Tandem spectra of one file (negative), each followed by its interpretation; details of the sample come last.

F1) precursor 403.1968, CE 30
• 59.0138, 100 C2H3O2-
• 87.0091, 21 C3H3O3-
• 57.0344, 21 C3H5O-
• 113.0613, 20 C6H9O2-
• 97.0659, 18 C6H9O-
• 214.0204, 16
• 223.0146, 15
• 259.7558, 13
• 127.0548, 13 C10H7-
• 127.0409, 13 C6H7O3-
• 67.9928, 12
Call: The ion is C19H31O9-. Confidence 0.96. Observed at 6.9 min.

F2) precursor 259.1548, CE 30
• 87.0087, 100 C3H3O3-
• 59.0137, 58 C2H3O2-
• 259.1559, 46 precursor
• 99.0452, 19 C5H7O2-
• 57.0344, 14 C3H5O-
• 73.0294, 13 C3H5O2-
• 111.0813, 13 C7H11O-
• 143.0713, 13 C7H11O3-
• 199.0968, 12 C10H15O4- (loss of C3H8O)
• 89.0242, 11 C3H5O3-
• 170.8380, 10
Call: The ion is C13H23O5-. Confidence 1.00. Observed at 6.8 min.

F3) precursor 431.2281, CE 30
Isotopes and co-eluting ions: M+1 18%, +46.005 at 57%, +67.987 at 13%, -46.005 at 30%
• 59.0139, 100 C2H3O2-
• 87.0091, 49 C3H3O3-
• 57.0347, 18 C3H5O-
• 99.0456, 17 C5H7O2-
• 97.0665, 17 C6H9O-
Call: The ion is C21H35O9-. Confidence 1.00. Observed at 6.9 min.

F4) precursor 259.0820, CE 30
• 87.0086, 100 C3H3O3-
• 59.0139, 59 C2H3O2-
• 259.0849, 23 precursor
• 73.0293, 22 C3H5O2-
• 99.0452, 22 C5H7O2-
• 57.0346, 17 C3H5O-
• 113.0620, 14
• 127.0403, 13 C6H7O3-
• 111.0817, 13 C7H11O-
• 130.9704, 12
• 244.8026, 11
Call: The ion is C11H15O7-. Confidence 0.99. Observed at 6.8 min.

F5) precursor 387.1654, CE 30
• 59.0140, 100 C2H3O2-
• 87.0089, 23 C3H3O3-
• 59.0172, 18
• 106.0489, 17
Call: The ion is C18H27O9-. Confidence 0.91. Observed at 6.8 min.

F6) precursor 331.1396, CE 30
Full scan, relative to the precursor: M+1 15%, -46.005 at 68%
• 59.0138, 100 C2H3O2-
• 271.1180, 15 C13H19O6- (loss of C2H4O2)
• 87.0086, 14 C3H3O3-
• 186.9921, 8
• 126.0773, 8
• 143.0707, 8 C7H11O3-
• 220.9631, 7
Call: The ion is C15H23O8-. Confidence 0.99. Observed at 6.9 min.

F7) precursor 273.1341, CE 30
• 59.0137, 100 C2H3O2-
• 273.1356, 93 precursor
• 213.0772, 67 C10H13O5- (loss of C3H8O)
• 87.0086, 42 C3H3O3-
• 57.0349, 24 C3H5O-
• 184.1480, 15
• 175.7840, 15
• 73.9767, 15
Call: The ion is C13H21O6-. Confidence 1.00. Observed at 6.8 min.

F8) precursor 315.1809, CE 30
• 59.0138, 100 C2H3O2-
• 87.0088, 25 C3H3O3-
• 315.1838, 23 precursor
• 57.0347, 12 C3H5O-
Call: The ion is C16H27O6-. Confidence 0.99. Observed at 6.9 min.

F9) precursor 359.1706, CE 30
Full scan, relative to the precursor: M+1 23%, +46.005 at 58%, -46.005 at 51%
• 59.0138, 100 C2H3O2-
• 113.0607, 14 C6H9O2-
• 87.0091, 13 C3H3O3-
• 132.0520, 12
Call: The ion is C17H27O8-. Confidence 0.98. Observed at 6.8 min.

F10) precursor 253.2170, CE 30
• 253.2169, 100 precursor
• 209.1545, 65 C13H21O2- (loss of C3H8)
• 50.9166, 10
• 153.0947, 9
• 184.8124, 9
• 220.1757, 9
• 123.8846, 9
Call: The ion is C16H29O2-. Confidence 0.95. Observed at 6.9 min.

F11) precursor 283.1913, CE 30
• 283.1929, 100 precursor
• 83.0500, 59 C5H7O-
• 99.0450, 42 C5H7O2-
• 57.0344, 36 C3H5O-
• 239.2019, 36 C15H27O2- (loss of CO2)
• 59.0137, 29 C2H3O2-
Call: The ion is C16H27O4-. Confidence 0.94. Observed at 6.8 min.

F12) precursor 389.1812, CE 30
• 59.0138, 100 C2H3O2-
• 87.0087, 12 C3H3O3-
• 314.2152, 5
• 275.0668, 5
• 113.9336, 5
Call: The ion is C18H29O9-. Confidence 0.94. Observed at 6.9 min.

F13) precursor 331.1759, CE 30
• 59.0138, 100 C2H3O2-
• 271.1201, 19
• 331.1767, 11 precursor
• 87.0088, 11 C3H3O3-
• 176.1287, 8
Call: The ion is C16H27O7-. Confidence 0.98. Observed at 6.8 min.

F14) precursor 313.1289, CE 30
• 59.0137, 100 C2H3O2-
• 91.0221, 66
• 87.0087, 30 C3H3O3-
• 255.1968, 20
• 65.8877, 19
Call: The ion is C15H21O7-. This ion alone may not settle the call. Confidence 0.97. Observed at 6.9 min.

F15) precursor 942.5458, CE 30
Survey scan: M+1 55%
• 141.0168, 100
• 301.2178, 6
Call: Not annotated. Observed at 6.9 min.

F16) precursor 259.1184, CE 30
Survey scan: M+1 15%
• 259.1193, 100 precursor
• 87.0086, 83 C3H3O3-
• 59.0138, 51 C2H3O2-
• 73.0295, 18 C3H5O2-
• 99.0452, 16 C5H7O2-
• 95.0501, 14 C6H7O-
• 57.0345, 12 C3H5O-
• 153.0933, 10
• 115.0397, 10 C5H7O3-
• 111.0827, 9
Call: The ion is C12H19O6-. Confidence 1.00. Observed at 6.9 min.

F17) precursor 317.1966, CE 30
• 59.0138, 100 C2H3O2-
• 99.0450, 69 C5H7O2-
• 317.1999, 30 precursor
• 87.0087, 25 C3H3O3-
• 73.0297, 23 C3H5O2-
• 113.0611, 23 C6H9O2-
• 57.0346, 18 C3H5O-
• 179.9638, 14
• 122.1261, 12
Call: The ion is C16H29O6-. Confidence 0.98. Observed at 6.8 min.

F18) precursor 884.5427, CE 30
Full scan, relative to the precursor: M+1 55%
• 301.2171, 100 C20H29O2-
• 257.2273, 19 C19H29-
• 810.5113, 12
• 526.2922, 8 C27H45NO7P-
• 302.2203, 7
• 168.0433, 5 C4H11NO4P-
• 203.1810, 4
• 224.0694, 3
Call: Fragments are those of a phosphatidylcholine. Mass fits PC 20:5_20:5, C48H76NO8P, as [M+CH3COO]-. Chain lengths come from the fragments; sn-positions and double-bond positions are open. Observed at 6.9 min.

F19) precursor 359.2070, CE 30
• 59.0139, 100 C2H3O2-
• 87.0087, 15 C3H3O3-
• 99.0451, 13 C5H7O2-
• 97.0661, 12 C6H9O-
• 291.0598, 10
• 55.9662, 10
• 57.0017, 10
• 84.8894, 9
Call: The ion is C18H31O7-. Confidence 0.98. Observed at 6.9 min.

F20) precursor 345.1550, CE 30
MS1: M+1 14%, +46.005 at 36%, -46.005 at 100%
• 59.0138, 100 C2H3O2-
• 345.1535, 40 precursor
• 87.0088, 30 C3H3O3-
• 97.0660, 22 C6H9O-
• 113.0608, 21 C6H9O2-
• 57.0345, 19 C3H5O-
• 143.0729, 17
• 285.1349, 16 C14H21O6- (loss of C2H4O2)
• 73.0298, 16 C3H5O2-
• 76.9176, 15
• 78.9569, 14
• 83.8685, 13
Call: The ion is C16H25O8-. Confidence 0.97. Observed at 6.8 min.

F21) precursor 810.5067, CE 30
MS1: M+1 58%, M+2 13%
• 301.2171, 100 C20H29O2-
• 257.2271, 22 C19H29-
• 253.2169, 11 C16H29O2-
• 277.2171, 11 C18H29O2-
• 275.2013, 10 C18H27O2-
• 168.0437, 9 C4H11NO4P-
• 251.2008, 8 C16H27O2-
• 736.4921, 7
• 279.2320, 7 C18H31O2-
• 249.1861, 6 C16H25O2-
• 224.0696, 6 C7H15NO5P-
• 526.2925, 6 C27H45NO7P-
• 302.2205, 5
• 203.1812, 3
• 810.5128, 3 precursor
Call: C47H73NO8P-; most likely C47H74NO8P as [M-H]-. No structure assigned. Likely class: Glycerophospholipids. Confidence 0.99. Observed at 6.9 min.
Ranked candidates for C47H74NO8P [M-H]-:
CCC=CCC=CCC=CCC=CCC=CCCCC(=O)OCC(COP(=O)(O)OCCN(C)C)OC(=O)CCCC=CCC=CCC=CCC=CCC=CCC, p=30%
none of these, p=70%

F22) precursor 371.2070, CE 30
• 59.0137, 100 C2H3O2-
• 371.2087, 53 precursor
• 87.0089, 36 C3H3O3-
• 200.0579, 25
• 142.9161, 22
Call: The ion is C19H31O7-. Confidence 0.96. Observed at 6.8 min.

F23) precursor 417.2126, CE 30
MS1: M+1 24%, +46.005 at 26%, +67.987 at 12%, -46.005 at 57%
• 59.0138, 100 C2H3O2-
• 87.0091, 15 C3H3O3-
• 143.0714, 13 C7H11O3-
• 97.0654, 12 C6H9O-
• 354.1841, 10
• 123.9907, 9
Call: The ion is C20H33O9-. Confidence 0.97. Observed at 6.9 min.

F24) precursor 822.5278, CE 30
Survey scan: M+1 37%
• 239.2025, 100 C15H27O2-
• 287.2027, 90
• 253.2185, 79
• 301.2194, 79
• 748.4911, 64 C42H71NO8P- (loss of C3H6O2)
• 265.2166, 57 C17H29O2-
• 275.2037, 51
• 224.0702, 27
• 558.7620, 23
• 305.3658, 23
• 112.1261, 22
Call: phosphatidylcholine; PC 16:1_19:5; C43H74NO8P; [M+CH3COO]-. Chain lengths come from the fragments; sn-positions and double-bond positions are open. Observed at 6.8 min.

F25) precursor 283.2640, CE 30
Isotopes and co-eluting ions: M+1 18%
• 283.2640, 100 precursor
• 83.0501, 1 C5H7O-
• 99.0447, 1 C5H7O2-
• 57.0345, 1 C3H5O-
Call: The ion is C18H35O2-. Confidence 0.98. Observed at 6.9 min.

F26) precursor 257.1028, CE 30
• 257.1041, 100 precursor
• 153.0920, 72 C9H13O2-
• 59.0138, 46 C2H3O2-
• 87.0089, 44 C3H3O3-
• 213.1127, 37 C11H17O4- (loss of CO2)
• 137.0606, 34 C8H9O2-
• 155.0701, 29
• 57.0344, 25 C3H5O-
• 99.0451, 23 C5H7O2-
• 83.9856, 21 C3O3-•
Call: The ion is C12H17O6-. Confidence 0.99. Observed at 6.9 min.

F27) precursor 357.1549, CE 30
• 59.0139, 100 C2H3O2-
• 87.0086, 71 C3H3O3-
• 143.0717, 38 C7H11O3-
Call: The ion is C17H25O8-. Confidence 0.96. Observed at 6.9 min.

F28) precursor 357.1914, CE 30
• 59.0139, 100 C2H3O2-
• 87.0092, 58 C3H3O3-
• 357.1921, 44 precursor
• 242.1976, 24
Call: The ion is C18H29O7-. Confidence 0.93. Observed at 6.9 min.

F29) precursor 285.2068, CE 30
• 285.2076, 100 precursor
• 59.0138, 73 C2H3O2-
• 267.1964, 31 C16H27O3- (loss of H2O)
• 87.0090, 28 C3H3O3-
• 57.0344, 22 C3H5O-
• 51.9608, 19
• 251.2510, 18
• 95.0414, 17
Call: The ion is C16H29O4-. Confidence 0.99. Observed at 6.8 min.

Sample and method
Organism: Caenorhabditis elegans
MS platform: Thermo Orbitrap ID-X Tribrid
Sample: material: whole worms (day 1 adults); genotype: wild type; time: day 1 adult; method: negative mode lipidomics, C18; medium: NGM plates with OP50, 51 mM NaCl; chromatography: Reversed phase; Thermo Accucore Vanquish C18+ UHPLC (100 x 2.1mm, 1.5um)
Project: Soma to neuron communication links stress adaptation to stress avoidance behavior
